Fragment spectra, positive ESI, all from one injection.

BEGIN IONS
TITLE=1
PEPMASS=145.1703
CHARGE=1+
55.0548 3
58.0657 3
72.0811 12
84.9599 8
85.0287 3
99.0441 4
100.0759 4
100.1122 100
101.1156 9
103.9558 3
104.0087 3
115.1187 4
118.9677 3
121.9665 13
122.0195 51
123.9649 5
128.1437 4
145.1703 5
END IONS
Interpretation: C8H21N2+; most likely C8H20N2 as [M+H]+. No structure assigned. RT 0.1 min.
Peak assignments: 72.0811: C4H10N+ (loss of C4H11N); 100.1122: C6H14N+ (loss of C2H7N); 145.1703: precursor

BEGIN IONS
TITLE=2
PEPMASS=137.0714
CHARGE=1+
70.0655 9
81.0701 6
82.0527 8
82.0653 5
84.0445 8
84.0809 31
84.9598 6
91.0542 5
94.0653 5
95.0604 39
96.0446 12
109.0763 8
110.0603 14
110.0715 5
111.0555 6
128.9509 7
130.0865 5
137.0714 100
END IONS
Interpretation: Ion formula C7H9N2O+; adduct and structure open. RT 0.2 min.
Peak assignments: 70.0655: C4H8N+ (loss of C3HNO); 81.0701: C6H9+ (loss of CN2O); 82.0653: C5H8N+ (loss of C2HNO); 84.0445: C4H6NO+ (loss of C3H3N); 94.0653: C6H8N+ (loss of HNCO); 95.0604: C5H7N2+ (loss of C2H2O); 96.0446: C5H6NO+ (loss of C2H3N); 109.0763: C6H9N2+ (loss of CO); 110.0603: C6H8NO+ (loss of HCN); 111.0555: C5H7N2O+ (loss of C2H2); 137.0714: precursor

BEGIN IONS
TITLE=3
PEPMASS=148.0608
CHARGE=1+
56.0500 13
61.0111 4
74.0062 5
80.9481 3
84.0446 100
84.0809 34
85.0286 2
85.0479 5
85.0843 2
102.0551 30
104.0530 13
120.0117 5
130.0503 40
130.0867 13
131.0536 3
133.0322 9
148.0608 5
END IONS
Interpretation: [M+H]+ of C5H9NO4: glutamic acid, NC(CCC(=O)O)C(=O)O. RT 0.3 min.
Candidates for C5H9NO4 [M+H]+, with the chance of each: glutamic acid, NC(CCC(=O)O)C(=O)O (0.99); other (0.01)
Peak assignments: 56.0500: C3H6N+ (loss of C2H4O4); 84.0446: C4H6NO+ (loss of CH2O2 + H2O); 102.0551: C4H8NO2+ (loss of CH2O2); 130.0503: C5H8NO3+ (loss of H2O); 148.0608: precursor

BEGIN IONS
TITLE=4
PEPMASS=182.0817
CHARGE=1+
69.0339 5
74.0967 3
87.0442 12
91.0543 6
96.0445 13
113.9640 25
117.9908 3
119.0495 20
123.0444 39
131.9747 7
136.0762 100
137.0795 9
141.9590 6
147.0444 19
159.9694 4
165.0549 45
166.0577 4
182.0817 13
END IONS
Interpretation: Formula C9H11NO3, ion [M+H]+. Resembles Tyrosine (NC(Cc1ccc(O)cc1)C(=O)O) but not peak for peak; possibly an isomer. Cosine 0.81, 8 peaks. RT 0.3 min.
Peak assignments: 91.0543: C7H7+ (loss of C2H5NO3); 119.0495: C8H7O+ (loss of CH5NO2); 123.0444: C7H7O2+ (loss of C2H5NO); 136.0762: C8H10NO+ (loss of CH2O2); 147.0444: C9H7O2+ (loss of H2O + NH3); 165.0549: C9H9O3+ (loss of NH3); 182.0817: precursor

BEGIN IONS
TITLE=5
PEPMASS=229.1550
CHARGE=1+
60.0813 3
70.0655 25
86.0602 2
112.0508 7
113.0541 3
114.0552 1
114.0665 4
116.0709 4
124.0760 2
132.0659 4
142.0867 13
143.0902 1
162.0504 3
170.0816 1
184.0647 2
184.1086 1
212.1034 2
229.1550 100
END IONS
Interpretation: Ion formula C11H21N2O3+; adduct and structure open. RT 0.3 min.
Candidates for C11H20N2O3 [M]+, with the chance of each: Tmap, CC(C(=O)N1CCCC1C(=O)[O-])[N+](C)(C)C (0.11); other (0.89)
Peak assignments: 60.0813: C3H10N+ (loss of C8H11NO3); 70.0655: C4H8N+ (loss of C7H13NO3); 86.0602: C4H8NO+ (loss of C7H13NO2); 116.0709: C5H10NO2+ (loss of C6H11NO); 124.0760: C7H10NO+ (loss of C4H11NO2); 132.0659: C5H10NO3+ (loss of C6H11N); 142.0867: C7H12NO2+ (loss of C4H9NO); 170.0816: C8H12NO3+ (loss of C3H9N); 229.1550: precursor

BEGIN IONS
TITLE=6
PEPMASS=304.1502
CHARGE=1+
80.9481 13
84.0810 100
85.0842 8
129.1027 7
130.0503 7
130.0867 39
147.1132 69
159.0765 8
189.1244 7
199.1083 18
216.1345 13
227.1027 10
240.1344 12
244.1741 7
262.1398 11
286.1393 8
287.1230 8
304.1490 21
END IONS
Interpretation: C12H22N3O6+; most likely C12H21N3O6 as [M+H]+. No structure assigned. RT 0.3 min.
Peak assignments: 84.0810: C5H10N+; 129.1027: C6H13N2O+ (loss of C6H9NO5); 130.0503: C5H8NO3+ (loss of C7H14N2O3); 130.0867: C6H12NO2+ (loss of C6H10N2O4); 147.1132: C6H15N2O2+ (loss of C6H7NO4); 159.0765: C6H11N2O3+ (loss of C6H11NO3); 189.1244: C8H17N2O3+ (loss of C4H5NO3); 199.1083: C9H15N2O3+ (loss of C3H7NO3); 216.1345: C9H18N3O3+ (loss of C3H4O3); 227.1027: C10H15N2O4+ (loss of C2H7NO2); 240.1344: C11H18N3O3+ (loss of CH2O2 + H2O); 262.1398: C10H20N3O5+ (loss of C2H2O); 286.1393: C12H20N3O5+ (loss of H2O); 287.1230: C12H19N2O6+ (loss of NH3); 304.1490: precursor

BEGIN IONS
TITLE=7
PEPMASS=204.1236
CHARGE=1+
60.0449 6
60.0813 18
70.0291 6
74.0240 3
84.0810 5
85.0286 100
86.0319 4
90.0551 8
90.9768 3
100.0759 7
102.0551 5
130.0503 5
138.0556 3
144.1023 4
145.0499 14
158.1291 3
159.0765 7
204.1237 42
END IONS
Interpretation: Ion formula C9H18NO4+; adduct and structure open. RT 0.3 min.
Candidates for C9H18NO4 [M+H]+, with the chance of each: Acetylcarnitine, CC(=O)OC(CC(=O)O)C[N+](C)(C)C (0.30); other (0.70)
Peak assignments: 60.0449: C2H6NO+ (loss of C7H12O3); 60.0813: C3H10N+ (loss of C6H8O4); 70.0291: C3H4NO+ (loss of C6H14O3); 84.0810: C5H10N+ (loss of C4H8O4); 85.0286: C4H5O2+ (loss of C5H13NO2); 90.0551: C3H8NO2+ (loss of C6H10O2); 100.0759: C5H10NO+ (loss of C4H8O3); 102.0551: C4H8NO2+ (loss of C5H10O2); 130.0503: C5H8NO3+ (loss of C4H10O); 145.0499: C6H9O4+ (loss of C3H9N); 204.1237: precursor

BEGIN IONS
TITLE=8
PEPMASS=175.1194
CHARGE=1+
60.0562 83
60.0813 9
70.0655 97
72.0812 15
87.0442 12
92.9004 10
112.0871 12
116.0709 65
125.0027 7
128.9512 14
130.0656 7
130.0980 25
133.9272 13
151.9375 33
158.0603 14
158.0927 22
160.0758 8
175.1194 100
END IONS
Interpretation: [M+H]+ of C6H14N4O2. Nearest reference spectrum Arginine, N=C(N)NCCCC(N)C(=O)O; the fit is partial, so an isomer is as likely. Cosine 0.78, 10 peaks. RT 0.4 min.
Peak assignments: 70.0655: C4H8N+ (loss of C2H7N3O2); 72.0812: C4H10N+ (loss of C2H5N3O2); 112.0871: C5H10N3+ (loss of CH5NO2); 116.0709: C5H10NO2+ (loss of CH5N3); 130.0980: C5H12N3O+ (loss of CH3NO); 158.0927: C6H12N3O2+ (loss of NH3); 175.1194: precursor

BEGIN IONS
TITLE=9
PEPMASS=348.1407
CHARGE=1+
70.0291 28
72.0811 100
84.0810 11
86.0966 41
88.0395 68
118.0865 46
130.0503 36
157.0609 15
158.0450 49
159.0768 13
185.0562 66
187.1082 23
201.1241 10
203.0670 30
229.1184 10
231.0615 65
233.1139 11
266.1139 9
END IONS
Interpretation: C13H22N3O8+; most likely C13H21N3O8 as [M+H]+. No structure assigned. RT 0.4 min.
Candidates for C13H21N3O8 [M+H]+, with the chance of each: Asp-Asp-Val, CC(C)C(NC(=O)C(CC(=O)O)NC(=O)C(N)CC(=O)O)C(=O)O (0.47); other (0.53)
Peak assignments: 70.0291: C3H4NO+; 72.0811: C4H10N+; 84.0810: C5H10N+; 86.0966: C5H12N+; 88.0395: C3H6NO2+; 118.0865: C5H12NO2+; 130.0503: C5H8NO3+; 157.0609: C6H9N2O3+ (loss of C7H13NO5); 158.0450: C6H8NO4+ (loss of C7H14N2O4); 159.0768: C6H11N2O3+ (loss of C7H11NO5); 185.0562: C7H9N2O4+ (loss of C6H13NO4); 187.1082: C8H15N2O3+ (loss of C5H7NO5); 201.1241: C9H17N2O3+ (loss of C4H5NO5); 203.0670: C7H11N2O5+ (loss of C6H11NO3); 229.1184: C10H17N2O4+ (loss of C3H5NO4); 231.0615: C8H11N2O6+ (loss of C5H11NO2); 233.1139: C9H17N2O5+ (loss of C4H5NO3); 266.1139: C12H16N3O4+ (loss of CH6O4)

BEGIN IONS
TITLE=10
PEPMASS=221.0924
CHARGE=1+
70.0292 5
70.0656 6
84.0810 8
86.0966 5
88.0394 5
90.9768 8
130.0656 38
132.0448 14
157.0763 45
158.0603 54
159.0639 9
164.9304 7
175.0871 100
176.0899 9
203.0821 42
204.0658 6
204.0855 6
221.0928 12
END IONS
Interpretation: C11H13N2O3+; most likely C11H12N2O3 as [M+H]+. No structure assigned. RT 0.4 min.
Candidates for C11H12N2O3 [M+H]+, with the chance of each: Oxindolylalanine, NC(CC1C(=O)Nc2ccccc21)C(=O)O (0.38); 2-amino-3-(3-hydroxyindol-3-yl)propanoic acid, NC(CC1(O)C=Nc2ccccc21)C(=O)O (0.06); O=CC1CC2(O)c3ccccc3NC2(O)N1 (0.04); other (0.52)
Peak assignments: 70.0292: C3H4NO+ (loss of C8H9NO2); 70.0656: C4H8N+ (loss of C7H5NO3); 84.0810: C5H10N+ (loss of C6H3NO3); 88.0394: C3H6NO2+ (loss of C8H7NO); 130.0656: C9H8N+ (loss of C2H5NO3); 132.0448: C8H6NO+ (loss of C3H7NO2); 157.0763: C10H9N2+ (loss of CH2O2 + H2O); 158.0603: C10H8NO+ (loss of CH5NO2); 175.0871: C10H11N2O+ (loss of CH2O2); 203.0821: C11H11N2O2+ (loss of H2O); 204.0658: C11H10NO3+ (loss of NH3); 221.0928: precursor

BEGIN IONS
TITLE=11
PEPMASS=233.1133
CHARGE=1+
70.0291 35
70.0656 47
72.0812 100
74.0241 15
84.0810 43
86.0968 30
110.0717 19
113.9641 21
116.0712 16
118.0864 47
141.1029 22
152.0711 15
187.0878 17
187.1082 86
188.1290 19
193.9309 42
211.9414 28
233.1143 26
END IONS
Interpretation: C9H17N2O5+; most likely C9H16N2O5 as [M+H]+. No structure assigned. RT 0.4 min.
Peak assignments: 70.0291: C3H4NO+ (loss of C6H13NO4); 70.0656: C4H8N+ (loss of C5H9NO5); 72.0812: C4H10N+ (loss of C5H7NO5); 74.0241: C2H4NO2+ (loss of C7H13NO3); 84.0810: C5H10N+ (loss of C4H7NO5); 86.0968: C5H12N+ (loss of C4H5NO5); 116.0712: C5H10NO2+ (loss of C4H7NO3); 118.0864: C5H12NO2+ (loss of C4H5NO3); 141.1029: C7H13N2O+ (loss of C2H4O4); 152.0711: C8H10NO2+ (loss of CH7NO3); 187.1082: C8H15N2O3+ (loss of CH2O2); 233.1143: precursor

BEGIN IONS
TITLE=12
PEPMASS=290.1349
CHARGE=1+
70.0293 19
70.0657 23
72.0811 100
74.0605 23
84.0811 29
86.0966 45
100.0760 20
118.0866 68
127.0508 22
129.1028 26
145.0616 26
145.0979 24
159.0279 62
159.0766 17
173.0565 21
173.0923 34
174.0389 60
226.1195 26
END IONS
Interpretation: C11H20N3O6+; most likely C11H19N3O6 as [M+H]+. No structure assigned. RT 0.4 min.
Candidates for C11H19N3O6 [M+H]+, with the chance of each: Asp-Gly-Val, CC(C)C(NC(=O)CNC(=O)C(N)CC(=O)O)C(=O)O (0.49); other (0.51)
Peak assignments: 70.0293: C3H4NO+; 70.0657: C4H8N+; 72.0811: C4H10N+; 74.0605: C3H8NO+; 84.0811: C5H10N+; 86.0966: C5H12N+; 100.0760: C5H10NO+ (loss of C6H10N2O5); 118.0866: C5H12NO2+ (loss of C6H8N2O4); 127.0508: C5H7N2O2+ (loss of C6H13NO4); 129.1028: C6H13N2O+ (loss of C5H7NO5); 145.0616: C5H9N2O3+ (loss of C6H11NO3); 145.0979: C6H13N2O2+ (loss of C5H7NO4); 159.0279: C4H5N3O4+•; 159.0766: C6H11N2O3+ (loss of C5H9NO3); 173.0565: C6H9N2O4+ (loss of C5H11NO2); 173.0923: C7H13N2O3+ (loss of C4H7NO3); 226.1195: C10H16N3O3+ (loss of CH2O2 + H2O)

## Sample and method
Species: Mus musculus
Instrument: Q Exactive
Run details: treatment: mono-colonized with Bacteroides cellulosilyticus; material: feces
Title: Mono-Colonized GF Reporter Mice
